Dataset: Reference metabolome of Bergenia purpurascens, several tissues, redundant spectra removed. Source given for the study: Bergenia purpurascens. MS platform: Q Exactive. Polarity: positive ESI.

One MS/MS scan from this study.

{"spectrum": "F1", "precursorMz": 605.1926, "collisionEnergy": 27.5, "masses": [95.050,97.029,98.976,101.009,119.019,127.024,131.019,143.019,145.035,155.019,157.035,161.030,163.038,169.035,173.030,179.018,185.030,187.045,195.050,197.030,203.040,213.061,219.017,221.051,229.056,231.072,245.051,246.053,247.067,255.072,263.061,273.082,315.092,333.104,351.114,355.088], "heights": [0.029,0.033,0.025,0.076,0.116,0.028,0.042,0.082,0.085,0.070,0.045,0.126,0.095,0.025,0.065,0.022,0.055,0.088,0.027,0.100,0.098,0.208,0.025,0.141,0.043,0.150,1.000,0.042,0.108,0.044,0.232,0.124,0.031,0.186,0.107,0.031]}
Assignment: Unknown.
